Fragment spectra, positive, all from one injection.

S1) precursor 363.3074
VERY STRONG [over 60%] at m/z 363.3071 [C20H43O5+ (precursor)].
STRONG [25 to 60%] at m/z 195.1223 [C8H19O5+] 133.0849 89.0578 71.0851 [C5H11+].
MEDIUM [5 to 25%] at m/z 315.9126 278.9725 258.2526 257.2427 177.1118 159.1142 107.0653 99.1170 [C7H15+] 97.0989 90.0591 85.0985 83.0855 [C6H11+] 57.0687 [C4H9+].
-> Tentative: 3,6,9,12-Tetraoxatetracosan-1-ol (C20H42O5, [M+H]+), CCCCCCCCCCCCOCCOCCOCCOCCO, or a close isomer. Chain isomers are possible. It comes off at 2.6 min.

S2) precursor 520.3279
VERY STRONG [over 60%] at m/z 133.0849 [C6H13O3+] 89.0583 [C4H9O2+].
STRONG [25 to 60%] at m/z 177.1119 [C8H17O4+].
MEDIUM [5 to 25%] at m/z 504.3284 504.3094 503.3025 [C22H47O12+ (loss of NH3)] 309.1884 221.1401 90.0623 87.0422 [C4H7O2+].
WEAK [up to 5%] at m/z 505.3262 265.1617 222.1357 220.1235 178.1100 175.0934 131.0694 [C6H11O3+] 117.0887.
-> Level 3: C22H46O12 | [M+NH4]+ | undecaethylene glycol or isomer | OCCOCCOCCOCCOCCOCCOCCOCCOCCOCCOCCO. Belongs to Organic oxygen compounds > Organooxygen compounds. It comes off at 1.1 min.

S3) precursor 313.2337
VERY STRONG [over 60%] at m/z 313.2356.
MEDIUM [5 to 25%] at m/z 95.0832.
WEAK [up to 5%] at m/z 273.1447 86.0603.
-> C16H34NaO4+; most likely C16H34O4 as [M+Na]+. No structure assigned. Class: Organooxygen compounds. This ion alone may not settle the call. Confidence 0.93. It comes off at 2.4 min.

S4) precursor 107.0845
VERY STRONG [over 60%] at m/z 91.0537 [C7H7+ (loss of CH4)] 65.0390 [C5H5+ (loss of C3H6)].
MEDIUM [5 to 25%] at m/z 107.0875 92.0606 81.9424 69.0324 67.0584 63.0237 [C5H3+ (loss of C3H8)] 55.9374 53.9381 51.9843.
WEAK [up to 5%] at m/z 95.0739 91.8979 79.0551 77.0366 66.0429 55.0290 51.0216 [C4H3+ (loss of C4H8)].
-> Composition C8H11+; not identified further. Confidence 0.98. It comes off at 1.3 min.

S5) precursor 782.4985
VERY STRONG [over 60%] at m/z 782.5071 [C42H72NO12+ (precursor)].
WEAK [up to 5%] at m/z 383.2486 199.1348 185.1170 [C10H17O3+] 181.1207 [C11H17O2+] 167.1036 125.0582 [C7H9O2+] 121.1016 [C9H13+].
-> Composition C42H72NO12+; not identified further. Class: Macrolides and analogues. Confidence 1.00. It comes off at 3.1 min.

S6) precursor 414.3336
VERY STRONG [over 60%] at m/z 150.1259 [C10H16N+].
STRONG [25 to 60%] at m/z 414.3373 [C27H44NO2+ (precursor)] 204.1736 [C14H22N+].
MEDIUM [5 to 25%] at m/z 398.3431 396.3214 [C27H42NO+ (loss of H2O)] 382.3088 [C26H40NO+ (loss of CH4O)] 282.1457 272.2003 [C18H26NO+] 211.0778 191.1653 178.1566 161.1326 [C12H17+] 151.1279 121.1011 [C9H13+] 114.0905 [C6H12NO+] 98.0924 69.0658 67.0535 [C5H7+].
-> C27H44NO2+; most likely C27H43NO2 as [M+H]+. No structure assigned. Class: Steroids and steroid derivatives. Confidence 0.74. It comes off at 2.0 min.
Structure candidates for C27H43NO2 [M+H]+, most likely first: 0.10 CC1CCC2C(C)C3C(CC4C5CC=C6CC(O)CCC6(C)C5CCC43C)[N+]2([O-])C1 (in silico) | 0.06 Rubijervine, CC1CCC2C(C)C3C(CC4C5CC=C6CC(O)CCC6(C)C5CC(O)C43C)N2C1 | 0.84 something else

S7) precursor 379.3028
VERY STRONG [over 60%] at m/z 379.3070 [C20H43O6+ (precursor)] 133.0869 [C6H13O3+] 89.0599 [C4H9O2+].
STRONG [25 to 60%] at m/z 57.0689 [C4H9+].
MEDIUM [5 to 25%] at m/z 240.1529 239.1465 [C10H23O6+] 229.2130 221.1365 [C10H21O5+] 195.1251 177.1081 161.1169 [C8H17O3+] 151.0943 [C6H15O4+] 141.1602 117.0892 [C6H13O2+] 90.0622 85.1007 [C6H13+] 72.0871 71.0853 [C5H11+].
-> Composition C20H43O6+; not identified further. Class: Organooxygen compounds. Confidence 1.00. It comes off at 2.4 min.

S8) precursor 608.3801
VERY STRONG [over 60%] at m/z 608.3829 [C26H58NO14+ (precursor)].
MEDIUM [5 to 25%] at m/z 592.3687 591.3539 [C26H55O14+ (loss of NH3)] 177.1094 133.0848 [C6H13O3+] 89.0601 [C4H9O2+].
WEAK [up to 5%] at m/z 594.3739 593.3566 573.3717 353.2141 310.1929 287.2465 264.1620 178.1097 175.0952 135.1044 134.0902 87.0451 [C4H7O2+].
-> Tentative: HO-PEG13-OH (C26H54O14, [M+NH4]+), OCCOCCOCCOCCOCCOCCOCCOCCOCCOCCOCCOCCOCCO, or a close isomer. It comes off at 1.1 min.

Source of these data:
Organism: Antarctic bacteria
Instrument: Agilent QTOF
Sample metadata: treatment: untreated control; medium: SCA
Dataset: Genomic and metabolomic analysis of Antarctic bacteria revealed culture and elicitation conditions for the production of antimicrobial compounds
Keywords: Metabolome, Antarctic, Bacteria
Accession: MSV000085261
